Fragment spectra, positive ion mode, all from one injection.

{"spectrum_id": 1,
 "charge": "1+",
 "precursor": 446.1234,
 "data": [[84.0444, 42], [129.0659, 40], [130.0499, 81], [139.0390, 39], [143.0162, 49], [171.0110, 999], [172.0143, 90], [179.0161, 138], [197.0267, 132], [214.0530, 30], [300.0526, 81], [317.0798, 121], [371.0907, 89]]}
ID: Likely formula C17H23N3O9S ([M+H]+, ion C17H24N3O9S+). Estimated probability 1.00. Retention time: 94 s.
Fragment ions: m/z 84.0444 C4H6NO+ | m/z 129.0659 C5H9N2O2+ | m/z 130.0499 C5H8NO3+ | m/z 143.0162 C6H7O2S+ | m/z 171.0110 C7H7O3S+ | m/z 179.0161 C9H7O2S+ | m/z 197.0267 C9H9O3S+ | m/z 300.0526 C12H14NO6S+ | m/z 317.0798 C12H17N2O6S+ | m/z 371.0907 C15H19N2O7S+ loss of C2H5NO2
Possible structures for C17H23N3O9S [M+H]+ (probability): 7% COc1cc(O)cc(SCC(NC(=O)CCC(N)C(=O)O)C(=O)NCC(=O)O)c1O | 4% Cc1c(O)cc(O)c(O)c1SCC(NC(=O)CCC(N)C(=O)O)C(=O)NCC(=O)O (in silico) | 4% Cc1cc(O)c(O)c(O)c1SCC(NC(=O)CCC(N)C(=O)O)C(=O)NCC(=O)O (in silico) | 3% Cc1c(SCC(NC(=O)CCC(N)C(=O)O)C(=O)NCC(=O)O)cc(O)c(O)c1O (in silico) | 82% other

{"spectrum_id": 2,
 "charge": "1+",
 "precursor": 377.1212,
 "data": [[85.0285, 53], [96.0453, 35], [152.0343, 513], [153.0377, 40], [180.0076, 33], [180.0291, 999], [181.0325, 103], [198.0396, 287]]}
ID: Likely formula C14H17NO10 ([M+NH4]+, ion C14H21N2O10+). Estimated probability 0.91. Retention time: 46 s.
Fragment ions: m/z 85.0285 C4H5O2+ | m/z 152.0343 C7H6NO3+ | m/z 180.0291 C8H6NO4+ | m/z 198.0396 C8H8NO5+
Possible structures for C14H17NO10 [M+NH4]+ (probability): 38% TRIBOA-glucoside, O=C1C(OC2OC(CO)C(O)C(O)C2O)Oc2cc(O)ccc2N1O | 3% Triglochinin, N#CC(OC1OC(CO)C(O)C(O)C1O)=C(C=CC(=O)O)CC(=O)O | 59% other

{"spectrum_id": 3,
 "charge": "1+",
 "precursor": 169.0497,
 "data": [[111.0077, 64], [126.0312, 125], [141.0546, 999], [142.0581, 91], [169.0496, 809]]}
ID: Ion formula C8H9O4+; adduct and structure open. Estimated probability 1.00. Retention time: 84 s.
Fragment ions: m/z 111.0077 C5H3O3+ loss of C3H6O | m/z 126.0312 C6H6O3+• | m/z 141.0546 C7H9O3+ loss of CO | m/z 169.0496 C8H9O4+ precursor

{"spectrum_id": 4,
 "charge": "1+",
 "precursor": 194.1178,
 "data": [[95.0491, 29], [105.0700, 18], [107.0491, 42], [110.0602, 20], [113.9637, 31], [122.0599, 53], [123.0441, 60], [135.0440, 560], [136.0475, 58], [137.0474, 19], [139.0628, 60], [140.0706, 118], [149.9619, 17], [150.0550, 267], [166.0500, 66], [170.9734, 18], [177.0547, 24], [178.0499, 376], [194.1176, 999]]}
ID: Ion formula C11H16NO2+; adduct and structure open. Estimated probability 0.98. Retention time: 85 s.
Fragment ions: m/z 95.0491 C6H7O+ loss of C5H9NO | m/z 107.0491 C7H7O+ loss of C4H9NO | m/z 122.0599 C7H8NO+ loss of C4H8O | m/z 123.0441 C7H7O2+ loss of C4H9N | m/z 135.0440 C8H7O2+ loss of C3H9N | m/z 139.0628 C7H9NO2+• | m/z 140.0706 C7H10NO2+ loss of C4H6 | m/z 150.0550 C8H8NO2+ loss of C3H8 | m/z 194.1176 C11H16NO2+ precursor

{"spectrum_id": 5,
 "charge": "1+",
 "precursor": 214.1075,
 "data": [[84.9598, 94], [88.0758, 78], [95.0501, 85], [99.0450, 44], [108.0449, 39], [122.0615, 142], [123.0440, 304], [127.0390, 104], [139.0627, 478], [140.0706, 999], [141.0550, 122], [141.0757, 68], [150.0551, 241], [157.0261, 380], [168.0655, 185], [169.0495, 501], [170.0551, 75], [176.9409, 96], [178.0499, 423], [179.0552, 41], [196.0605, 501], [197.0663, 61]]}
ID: Ion formula C10H16NO4+; adduct and structure open. Estimated probability 0.90. Retention time: 80 s.
Fragment ions: m/z 88.0758 C4H10NO+ | m/z 95.0501 C6H7O+ | m/z 99.0450 C5H7O2+ | m/z 123.0440 C7H7O2+ loss of C3H9NO2 | m/z 127.0390 C6H7O3+ loss of C4H9NO | m/z 139.0627 C7H9NO2+• | m/z 140.0706 C7H10NO2+ loss of C3H6O2 | m/z 141.0550 C7H9O3+ loss of C3H7NO | m/z 150.0551 C8H8NO2+ loss of C2H8O2 | m/z 168.0655 C8H10NO3+ loss of C2H6O | m/z 169.0495 C8H9O4+ loss of C2H7N

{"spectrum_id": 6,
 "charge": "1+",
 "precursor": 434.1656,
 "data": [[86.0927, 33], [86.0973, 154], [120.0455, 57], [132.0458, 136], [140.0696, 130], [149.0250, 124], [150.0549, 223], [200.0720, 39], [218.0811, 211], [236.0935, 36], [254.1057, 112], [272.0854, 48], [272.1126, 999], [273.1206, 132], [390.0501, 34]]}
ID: Likely formula C18H27NO11 ([M+H]+, ion C18H28NO11+). Estimated probability 0.98. Retention time: 72 s.
Fragment ions: m/z 86.0973 C5H12N+ | m/z 140.0696 C7H10NO2+ | m/z 150.0549 C8H8NO2+ | m/z 218.0811 C12H12NO3+ | m/z 272.1126 C12H18NO6+ | m/z 273.1206 C12H19NO6+•
Possible structures for C18H27NO11 [M+H]+ (probability): 11% O=C(O)c1ccccc1NCC(O)C(OC1OC(CO)C(O)C(O)C1O)C(O)CO (in silico) | 6% O=C(O)c1ccccc1NCC(O)C(O)C(O)COC1OC(CO)C(O)C(O)C1O (in silico) | 3% O=C(O)c1ccccc1NCC(O)C(O)C(CO)OC1OC(CO)C(O)C(O)C1O (in silico) | 80% other

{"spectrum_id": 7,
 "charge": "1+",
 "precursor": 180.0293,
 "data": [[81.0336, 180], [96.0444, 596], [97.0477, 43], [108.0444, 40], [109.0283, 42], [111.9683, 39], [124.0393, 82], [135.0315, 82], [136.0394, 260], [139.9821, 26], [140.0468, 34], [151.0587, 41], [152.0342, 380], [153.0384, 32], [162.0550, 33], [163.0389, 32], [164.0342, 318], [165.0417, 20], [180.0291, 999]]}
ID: Ion formula C8H6NO4+; adduct and structure open. Estimated probability 0.98. Retention time: 50 s.
Fragment ions: m/z 81.0336 C5H5O+ loss of C3HNO3 | m/z 96.0444 C5H6NO+ loss of C3O3 | m/z 108.0444 C6H6NO+ loss of C2O3 | m/z 109.0283 C6H5O2+ loss of C2HNO2 | m/z 124.0393 C6H6NO2+ loss of C2O2 | m/z 135.0315 C7H5NO2+• | m/z 136.0394 C7H6NO2+ loss of CO2 | m/z 152.0342 C7H6NO3+ loss of CO | m/z 180.0291 C8H6NO4+ precursor
Possible structures (probability): 9% 7-hydroxy-4H-1,4-benzoxazine-2,3-dione, O=c1[nH]c2ccc(O)cc2oc1=O as [M+H]+ | 6% TRIBOA, O=C1C(O)Oc2cc(O)ccc2N1O as [M+H-H2O]+ | 85% other

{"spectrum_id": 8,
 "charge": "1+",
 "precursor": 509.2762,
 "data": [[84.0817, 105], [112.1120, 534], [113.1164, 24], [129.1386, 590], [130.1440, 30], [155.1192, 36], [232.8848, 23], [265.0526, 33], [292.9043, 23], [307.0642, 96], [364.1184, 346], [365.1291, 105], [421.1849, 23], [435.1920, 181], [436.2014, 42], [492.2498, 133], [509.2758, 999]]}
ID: Likely formula C28H36N4O5 ([M+H]+, ion C28H37N4O5+). Estimated probability 0.97. Retention time: 91 s.
Fragment ions: m/z 84.0817 C5H10N+ | m/z 112.1120 C7H14N+ | m/z 129.1386 C7H17N2+ | m/z 364.1184 C21H18NO5+ | m/z 435.1920 C25H27N2O5+ loss of C3H10N2 | m/z 492.2498 C28H34N3O5+ loss of NH3 | m/z 509.2758 C28H37N4O5+ precursor

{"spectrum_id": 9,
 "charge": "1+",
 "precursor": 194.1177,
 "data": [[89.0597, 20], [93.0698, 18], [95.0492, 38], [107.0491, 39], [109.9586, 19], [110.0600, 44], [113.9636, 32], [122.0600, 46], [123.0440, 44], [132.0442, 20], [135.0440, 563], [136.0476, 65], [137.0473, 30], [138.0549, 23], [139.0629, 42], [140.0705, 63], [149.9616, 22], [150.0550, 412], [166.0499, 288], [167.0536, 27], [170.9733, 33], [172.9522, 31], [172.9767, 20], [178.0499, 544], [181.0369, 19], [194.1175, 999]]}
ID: Ion formula C11H16NO2+; adduct and structure open. Estimated probability 0.98. Retention time: 60 s.
Fragment ions: m/z 95.0492 C6H7O+ loss of C5H9NO | m/z 107.0491 C7H7O+ loss of C4H9NO | m/z 110.0600 C6H8NO+ loss of C5H8O | m/z 122.0600 C7H8NO+ loss of C4H8O | m/z 123.0440 C7H7O2+ loss of C4H9N | m/z 135.0440 C8H7O2+ loss of C3H9N | m/z 138.0549 C7H8NO2+ loss of C4H8 | m/z 140.0705 C7H10NO2+ loss of C4H6 | m/z 150.0550 C8H8NO2+ loss of C3H8 | m/z 194.1175 C11H16NO2+ precursor

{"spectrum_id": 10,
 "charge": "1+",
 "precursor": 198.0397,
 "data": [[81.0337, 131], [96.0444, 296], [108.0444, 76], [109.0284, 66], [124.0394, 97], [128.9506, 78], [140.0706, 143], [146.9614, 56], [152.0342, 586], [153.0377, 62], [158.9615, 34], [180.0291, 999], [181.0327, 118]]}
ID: Ion formula C8H8NO5+; adduct and structure open. Estimated probability 1.00. Retention time: 53 s.
Fragment ions: m/z 81.0337 C5H5O+ | m/z 96.0444 C5H6NO+ | m/z 108.0444 C6H6NO+ loss of C2H2O4 | m/z 109.0284 C6H5O2+ loss of C2H3NO3 | m/z 124.0394 C6H6NO2+ loss of C2H2O3 | m/z 152.0342 C7H6NO3+ loss of CH2O2 | m/z 180.0291 C8H6NO4+ loss of H2O

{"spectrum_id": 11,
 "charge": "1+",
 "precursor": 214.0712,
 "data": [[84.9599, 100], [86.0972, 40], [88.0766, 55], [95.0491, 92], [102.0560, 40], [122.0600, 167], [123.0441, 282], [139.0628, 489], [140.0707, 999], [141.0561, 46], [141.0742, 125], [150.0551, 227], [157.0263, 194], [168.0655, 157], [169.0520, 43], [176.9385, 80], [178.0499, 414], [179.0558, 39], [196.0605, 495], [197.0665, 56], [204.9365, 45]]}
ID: Likely formula C9H11NO5 ([M+H]+, ion C9H12NO5+). Estimated probability 0.97. Retention time: 88 s.
Fragment ions: m/z 95.0491 C6H7O+ | m/z 102.0560 C4H8NO2+ | m/z 122.0600 C7H8NO+ loss of C2H4O4 | m/z 123.0441 C7H7O2+ loss of C2H5NO3 | m/z 139.0628 C7H9NO2+• | m/z 140.0707 C7H10NO2+ loss of C2H2O3 | m/z 150.0551 C8H8NO2+ loss of CH2O2 + H2O | m/z 168.0655 C8H10NO3+ loss of CH2O2 | m/z 178.0499 C9H8NO3+ loss of 2 H2O | m/z 196.0605 C9H10NO4+ loss of H2O

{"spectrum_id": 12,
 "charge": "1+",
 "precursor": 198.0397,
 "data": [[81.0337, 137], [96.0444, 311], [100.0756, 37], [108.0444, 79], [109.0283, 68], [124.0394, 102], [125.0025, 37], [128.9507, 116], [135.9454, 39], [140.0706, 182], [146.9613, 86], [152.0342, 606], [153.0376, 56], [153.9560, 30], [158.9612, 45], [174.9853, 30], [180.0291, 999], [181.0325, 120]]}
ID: Likely formula C8H7NO5 ([M+H]+, ion C8H8NO5+). Estimated probability 0.93. Retention time: 47 s.
Fragment ions: m/z 81.0337 C5H5O+ | m/z 96.0444 C5H6NO+ | m/z 108.0444 C6H6NO+ loss of C2H2O4 | m/z 109.0283 C6H5O2+ loss of C2H3NO3 | m/z 124.0394 C6H6NO2+ loss of C2H2O3 | m/z 152.0342 C7H6NO3+ loss of CH2O2 | m/z 180.0291 C8H6NO4+ loss of H2O
Possible structures for C8H7NO5 [M+H]+ (probability): 20% TRIBOA, O=C1C(O)Oc2cc(O)ccc2N1O | 80% other

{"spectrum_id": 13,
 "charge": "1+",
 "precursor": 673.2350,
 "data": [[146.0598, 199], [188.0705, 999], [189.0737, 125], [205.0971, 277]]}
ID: Not annotated. Retention time: 65 s.

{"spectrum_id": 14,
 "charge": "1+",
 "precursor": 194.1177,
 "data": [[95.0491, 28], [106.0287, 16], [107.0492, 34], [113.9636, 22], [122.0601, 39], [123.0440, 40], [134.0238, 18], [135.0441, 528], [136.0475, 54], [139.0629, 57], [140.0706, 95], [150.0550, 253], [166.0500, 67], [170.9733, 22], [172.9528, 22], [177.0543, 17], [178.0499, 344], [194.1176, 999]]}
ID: Ion formula C11H16NO2+; adduct and structure open. Estimated probability 0.98. Retention time: 79 s.
Fragment ions: m/z 95.0491 C6H7O+ loss of C5H9NO | m/z 107.0492 C7H7O+ loss of C4H9NO | m/z 122.0601 C7H8NO+ loss of C4H8O | m/z 123.0440 C7H7O2+ loss of C4H9N | m/z 135.0441 C8H7O2+ loss of C3H9N | m/z 139.0629 C7H9NO2+• | m/z 140.0706 C7H10NO2+ loss of C4H6 | m/z 150.0550 C8H8NO2+ loss of C3H8 | m/z 194.1176 C11H16NO2+ precursor

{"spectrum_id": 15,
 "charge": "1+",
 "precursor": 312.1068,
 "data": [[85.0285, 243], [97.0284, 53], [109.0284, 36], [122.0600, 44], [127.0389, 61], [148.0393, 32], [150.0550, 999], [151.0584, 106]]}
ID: Ion formula probably C14H18NO7+. Another ion of the same compound would help confirm this. Estimated probability 0.61. Retention time: 32 s.
Fragment ions: m/z 85.0285 C4H5O2+ | m/z 97.0284 C5H5O2+ | m/z 122.0600 C7H8NO+ | m/z 127.0389 C6H7O3+ | m/z 150.0550 C8H8NO2+

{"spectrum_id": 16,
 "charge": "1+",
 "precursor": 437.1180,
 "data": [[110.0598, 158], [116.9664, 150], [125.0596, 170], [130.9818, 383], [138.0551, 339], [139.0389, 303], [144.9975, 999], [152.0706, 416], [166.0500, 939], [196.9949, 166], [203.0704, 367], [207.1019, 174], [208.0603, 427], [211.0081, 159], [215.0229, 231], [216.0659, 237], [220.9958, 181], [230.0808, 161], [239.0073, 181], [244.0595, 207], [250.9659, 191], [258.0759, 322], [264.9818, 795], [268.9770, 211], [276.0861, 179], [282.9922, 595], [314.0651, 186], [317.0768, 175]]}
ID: Not annotated. Retention time: 39 s.

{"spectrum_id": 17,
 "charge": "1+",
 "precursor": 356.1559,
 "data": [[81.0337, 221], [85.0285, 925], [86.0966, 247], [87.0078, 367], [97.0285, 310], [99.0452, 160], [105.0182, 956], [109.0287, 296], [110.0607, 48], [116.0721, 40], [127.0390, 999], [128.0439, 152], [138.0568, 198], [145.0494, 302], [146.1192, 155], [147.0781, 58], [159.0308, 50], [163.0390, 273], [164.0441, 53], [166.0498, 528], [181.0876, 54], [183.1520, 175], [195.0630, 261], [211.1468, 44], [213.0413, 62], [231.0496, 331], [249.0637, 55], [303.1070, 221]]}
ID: Ion formula C13H26NO10+; adduct and structure open. Estimated probability 1.00. Retention time: 50 s.
Fragment ions: m/z 81.0337 C5H5O+ | m/z 85.0285 C4H5O2+ | m/z 87.0078 C3H3O3+ | m/z 97.0285 C5H5O2+ | m/z 105.0182 C3H5O4+ | m/z 109.0287 C6H5O2+ | m/z 127.0390 C6H7O3+ | m/z 145.0494 C6H9O4+ | m/z 163.0390 C9H7O3+ | m/z 166.0498 C8H8NO3+ | m/z 303.1070 C13H19O8+ loss of 2 H2O + NH3

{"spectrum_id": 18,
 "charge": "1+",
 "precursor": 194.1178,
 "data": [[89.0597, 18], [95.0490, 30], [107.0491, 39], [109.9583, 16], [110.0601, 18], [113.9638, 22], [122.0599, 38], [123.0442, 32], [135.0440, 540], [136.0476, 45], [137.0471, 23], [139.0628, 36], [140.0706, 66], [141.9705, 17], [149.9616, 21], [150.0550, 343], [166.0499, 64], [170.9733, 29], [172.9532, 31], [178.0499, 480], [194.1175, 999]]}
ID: Ion formula C11H16NO2+; adduct and structure open. Estimated probability 0.98. Retention time: 73 s.
Fragment ions: m/z 95.0490 C6H7O+ loss of C5H9NO | m/z 107.0491 C7H7O+ loss of C4H9NO | m/z 122.0599 C7H8NO+ loss of C4H8O | m/z 123.0442 C7H7O2+ loss of C4H9N | m/z 135.0440 C8H7O2+ loss of C3H9N | m/z 140.0706 C7H10NO2+ loss of C4H6 | m/z 150.0550 C8H8NO2+ loss of C3H8 | m/z 194.1175 C11H16NO2+ precursor

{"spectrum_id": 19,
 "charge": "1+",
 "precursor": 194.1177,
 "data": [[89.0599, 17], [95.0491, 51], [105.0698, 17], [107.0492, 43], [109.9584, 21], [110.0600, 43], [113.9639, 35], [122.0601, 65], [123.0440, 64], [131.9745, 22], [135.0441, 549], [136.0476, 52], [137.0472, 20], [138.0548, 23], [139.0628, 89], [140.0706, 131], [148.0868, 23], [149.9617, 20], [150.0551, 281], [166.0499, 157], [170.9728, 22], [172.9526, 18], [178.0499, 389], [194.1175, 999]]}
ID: Ion formula C11H16NO2+; adduct and structure open. Estimated probability 0.98. Retention time: 91 s.
Fragment ions: m/z 95.0491 C6H7O+ loss of C5H9NO | m/z 107.0492 C7H7O+ loss of C4H9NO | m/z 110.0600 C6H8NO+ loss of C5H8O | m/z 122.0601 C7H8NO+ loss of C4H8O | m/z 123.0440 C7H7O2+ loss of C4H9N | m/z 135.0441 C8H7O2+ loss of C3H9N | m/z 138.0548 C7H8NO2+ loss of C4H8 | m/z 139.0628 C7H9NO2+• | m/z 140.0706 C7H10NO2+ loss of C4H6 | m/z 150.0551 C8H8NO2+ loss of C3H8 | m/z 194.1175 C11H16NO2+ precursor

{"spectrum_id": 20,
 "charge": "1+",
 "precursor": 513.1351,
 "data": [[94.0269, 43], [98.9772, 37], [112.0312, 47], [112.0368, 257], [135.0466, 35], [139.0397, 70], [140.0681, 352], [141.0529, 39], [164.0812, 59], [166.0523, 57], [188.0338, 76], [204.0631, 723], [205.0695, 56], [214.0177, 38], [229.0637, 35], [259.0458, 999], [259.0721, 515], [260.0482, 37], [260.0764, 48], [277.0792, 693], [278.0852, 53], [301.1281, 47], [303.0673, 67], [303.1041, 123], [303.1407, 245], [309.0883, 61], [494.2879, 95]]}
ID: No confident match or formula. Retention time: 37 s.

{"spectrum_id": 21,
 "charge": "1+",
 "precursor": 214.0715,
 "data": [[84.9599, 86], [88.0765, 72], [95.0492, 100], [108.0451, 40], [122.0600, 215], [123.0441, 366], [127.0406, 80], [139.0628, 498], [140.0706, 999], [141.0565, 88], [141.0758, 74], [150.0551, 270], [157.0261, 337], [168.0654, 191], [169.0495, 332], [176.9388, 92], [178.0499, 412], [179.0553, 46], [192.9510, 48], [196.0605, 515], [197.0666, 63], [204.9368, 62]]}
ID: Likely formula C9H11NO5 ([M+H]+, ion C9H12NO5+). Estimated probability 0.96. Retention time: 79 s.
Fragment ions: m/z 95.0492 C6H7O+ | m/z 122.0600 C7H8NO+ loss of C2H4O4 | m/z 123.0441 C7H7O2+ loss of C2H5NO3 | m/z 139.0628 C7H9NO2+• | m/z 140.0706 C7H10NO2+ loss of C2H2O3 | m/z 150.0551 C8H8NO2+ loss of CH2O2 + H2O | m/z 168.0654 C8H10NO3+ loss of CH2O2 | m/z 169.0495 C8H9O4+ loss of CH3NO | m/z 178.0499 C9H8NO3+ loss of 2 H2O | m/z 196.0605 C9H10NO4+ loss of H2O

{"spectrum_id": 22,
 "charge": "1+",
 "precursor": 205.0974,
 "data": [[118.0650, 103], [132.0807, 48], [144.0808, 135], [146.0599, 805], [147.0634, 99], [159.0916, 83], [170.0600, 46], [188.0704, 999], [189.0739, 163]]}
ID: Putatively Tryptophan (C11H12N2O2, [M+H]+): NC(Cc1c[nH]c2ccccc12)C(=O)O Alternative with the same formula: O=C(O)CNCc1c[nH]c2ccccc12. Retention time: 61 s.
Fragment ions: m/z 118.0650 C8H8N+ loss of C3H5NO2 | m/z 132.0807 C9H10N+ loss of C2H3NO2 | m/z 144.0808 C10H10N+ loss of CH3NO2 | m/z 146.0599 C9H8NO+ loss of C2H5NO | m/z 159.0916 C10H11N2+ loss of CH2O2 | m/z 170.0600 C11H8NO+ loss of H2O + NH3 | m/z 188.0704 C11H10NO2+ loss of NH3

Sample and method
Source: Zea mays with Bacillus subtilis
Acquired on: Q-Exactive
Preparation in this study: Plant tissue dissected and extracted with methanol; untargeted LC-MS/MS on a Q-Exactive.
Material: corn plant tissue
Treatment: Bacillus subtilis inoculation
Extract: methanol
Project: Corn-Bacillus Interaction V
Keywords: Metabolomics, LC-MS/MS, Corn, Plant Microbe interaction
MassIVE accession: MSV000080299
